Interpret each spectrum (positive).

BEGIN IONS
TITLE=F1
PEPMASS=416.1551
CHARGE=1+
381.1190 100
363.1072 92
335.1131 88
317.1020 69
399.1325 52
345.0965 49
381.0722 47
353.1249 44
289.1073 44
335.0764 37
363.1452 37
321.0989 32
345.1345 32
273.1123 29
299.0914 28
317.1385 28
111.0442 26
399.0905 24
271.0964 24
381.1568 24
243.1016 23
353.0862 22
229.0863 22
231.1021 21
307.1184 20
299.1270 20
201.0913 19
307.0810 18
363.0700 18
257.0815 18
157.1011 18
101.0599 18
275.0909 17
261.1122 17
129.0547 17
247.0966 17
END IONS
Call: C18H26NO10+; most likely C18H22O10 as [M+NH4]+. No structure assigned. RT = 77 s.
Peaks: 381.1190 = C18H21O9+ (loss of H2O + NH3); 363.1072 = C18H19O8+ (loss of 2 H2O + NH3); 353.0862 = C16H17O9+ (loss of C2H9NO); 345.0965 = C18H17O7+ (loss of H9NO3); 335.1131 = C17H19O7+ (loss of CH7NO3); 335.0764 = C16H15O8+ (loss of C2H11NO2); 317.1020 = C17H17O6+ (loss of CH9NO4); 307.1184 = C16H19O6+; 307.0810 = C15H15O7+; 299.0914 = C17H15O5+; 289.1073 = C16H17O5+; 275.0909 = C15H15O5+; 273.1123 = C16H17O4+; 271.0964 = C16H15O4+; 261.1122 = C15H17O4+; 257.0815 = C15H13O4+; 247.0966 = C14H15O4+; 243.1016 = C15H15O3+; 231.1021 = C14H15O3+; 201.0913 = C13H13O2+; 157.1011 = C12H13+; 129.0547 = C6H9O3+; 111.0442 = C6H7O2+; 101.0599 = C5H9O2+

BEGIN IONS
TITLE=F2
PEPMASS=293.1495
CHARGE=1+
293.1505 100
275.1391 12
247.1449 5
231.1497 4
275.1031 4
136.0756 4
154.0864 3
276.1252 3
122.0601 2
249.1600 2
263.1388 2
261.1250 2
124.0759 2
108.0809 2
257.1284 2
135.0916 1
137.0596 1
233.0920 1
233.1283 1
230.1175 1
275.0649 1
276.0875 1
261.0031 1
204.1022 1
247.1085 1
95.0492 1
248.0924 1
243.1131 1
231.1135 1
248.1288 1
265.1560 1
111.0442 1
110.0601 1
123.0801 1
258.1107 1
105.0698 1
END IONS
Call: Composition C15H21N2O4+; not identified further. RT = 74 s.
Peaks: 293.1505 = precursor; 275.1391 = C15H19N2O3+ (loss of H2O); 263.1388 = C14H19N2O3+ (loss of CH2O); 257.1284 = C15H17N2O2+ (loss of 2 H2O); 249.1600 = C14H21N2O2+ (loss of CO2); 248.1288 = C14H18NO3+ (loss of CH3NO); 248.0924 = C13H14NO4+ (loss of C2H7N); 247.1449 = C14H19N2O2+ (loss of CH2O2); 247.1085 = C13H15N2O3+ (loss of C2H6O); 243.1131 = C14H15N2O2+ (loss of CH6O2); 233.1283 = C13H17N2O2+ (loss of C2H4O2); 233.0920 = C12H13N2O3+ (loss of C3H8O); 231.1497 = C14H19N2O+ (loss of CH2O3); 231.1135 = C13H15N2O2+ (loss of C2H6O2); 230.1175 = C14H16NO2+ (loss of CH5NO2); 204.1022 = C12H14NO2+ (loss of C3H7NO2); 154.0864 = C8H12NO2+; 137.0596 = C8H9O2+; 136.0756 = C8H10NO+; 135.0916 = C8H11N2+; 124.0759 = C7H10NO+; 123.0801 = C8H11O+; 122.0601 = C7H8NO+; 111.0442 = C6H7O2+; 110.0601 = C6H8NO+; 108.0809 = C7H10N+; 105.0698 = C8H9+; 95.0492 = C6H7O+

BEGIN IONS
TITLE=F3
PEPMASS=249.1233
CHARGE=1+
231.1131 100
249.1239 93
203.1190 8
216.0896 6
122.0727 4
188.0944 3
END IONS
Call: Composition C13H17N2O3+; not identified further. RT = 73 s.
Peaks: 249.1239 = precursor; 231.1131 = C13H15N2O2+ (loss of H2O)

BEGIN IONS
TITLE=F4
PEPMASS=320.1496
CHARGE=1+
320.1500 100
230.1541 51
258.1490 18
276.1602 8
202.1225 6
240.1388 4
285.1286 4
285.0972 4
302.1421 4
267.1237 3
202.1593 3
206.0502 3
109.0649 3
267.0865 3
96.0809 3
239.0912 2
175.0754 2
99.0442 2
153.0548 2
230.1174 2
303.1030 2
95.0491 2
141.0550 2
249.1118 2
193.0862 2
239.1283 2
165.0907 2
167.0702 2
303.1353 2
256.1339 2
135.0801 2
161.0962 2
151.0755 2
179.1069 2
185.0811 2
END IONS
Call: C17H22NO5+; most likely C17H21NO5 as [M+H]+. No structure assigned. RT = 77 s.
Peaks: 320.1500 = precursor; 276.1602 = C16H22NO3+ (loss of CO2); 267.1237 = C14H19O5+ (loss of C3H3N); 258.1490 = C16H20NO2+ (loss of CH2O3); 240.1388 = C16H18NO+ (loss of CH4O4); 239.0912 = C12H15O5+ (loss of C5H7N); 230.1541 = C15H20NO+ (loss of C2H2O4); 230.1174 = C14H16NO2+ (loss of C3H6O3); 202.1593 = C14H20N+; 202.1225 = C13H16NO+; 175.0754 = C11H11O2+; 153.0548 = C8H9O3+; 109.0649 = C7H9O+; 99.0442 = C5H7O2+; 96.0809 = C6H10N+

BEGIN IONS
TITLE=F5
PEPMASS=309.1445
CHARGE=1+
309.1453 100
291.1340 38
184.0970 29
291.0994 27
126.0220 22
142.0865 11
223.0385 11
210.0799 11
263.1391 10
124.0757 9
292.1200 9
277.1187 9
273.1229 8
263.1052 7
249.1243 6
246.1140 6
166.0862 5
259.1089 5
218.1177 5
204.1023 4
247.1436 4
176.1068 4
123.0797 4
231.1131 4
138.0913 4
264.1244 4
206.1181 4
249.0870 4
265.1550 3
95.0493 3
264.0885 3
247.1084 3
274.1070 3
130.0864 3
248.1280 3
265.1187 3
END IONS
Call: Composition C15H21N2O5+; not identified further. RT = 76 s.
Peaks: 309.1453 = precursor; 291.1340 = C15H19N2O4+ (loss of H2O); 277.1187 = C14H17N2O4+ (loss of CH4O); 274.1070 = C15H16NO4+ (loss of H2O + NH3); 273.1229 = C15H17N2O3+ (loss of 2 H2O); 265.1550 = C14H21N2O3+ (loss of CO2); 265.1187 = C13H17N2O4+ (loss of C2H4O); 263.1391 = C14H19N2O3+ (loss of CH2O2); 249.1243 = C13H17N2O3+ (loss of C2H4O2); 249.0870 = C12H13N2O4+ (loss of C3H8O); 248.1280 = C14H18NO3+ (loss of CH3NO2); 247.1436 = C14H19N2O2+ (loss of CH2O3); 247.1084 = C13H15N2O3+ (loss of C2H6O2); 231.1131 = C13H15N2O2+ (loss of C2H6O3); 218.1177 = C13H16NO2+ (loss of C2H5NO3); 210.0799 = C13H10N2O+•; 206.1181 = C12H16NO2+; 204.1023 = C12H14NO2+; 184.0970 = C9H14NO3+; 176.1068 = C11H14NO+; 166.0862 = C9H12NO2+; 142.0865 = C7H12NO2+; 138.0913 = C8H12NO+; 130.0864 = C6H12NO2+; 124.0757 = C7H10NO+; 123.0797 = C8H11O+; 95.0493 = C6H7O+

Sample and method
Mass spectrometer: Q Exactive
Study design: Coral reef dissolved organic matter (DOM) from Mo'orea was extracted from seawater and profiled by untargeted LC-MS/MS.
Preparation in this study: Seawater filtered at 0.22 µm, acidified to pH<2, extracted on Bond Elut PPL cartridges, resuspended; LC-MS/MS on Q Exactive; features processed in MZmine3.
Run type: standard
Method: Q Exactive LC-MS/MS, PPL extract
Project: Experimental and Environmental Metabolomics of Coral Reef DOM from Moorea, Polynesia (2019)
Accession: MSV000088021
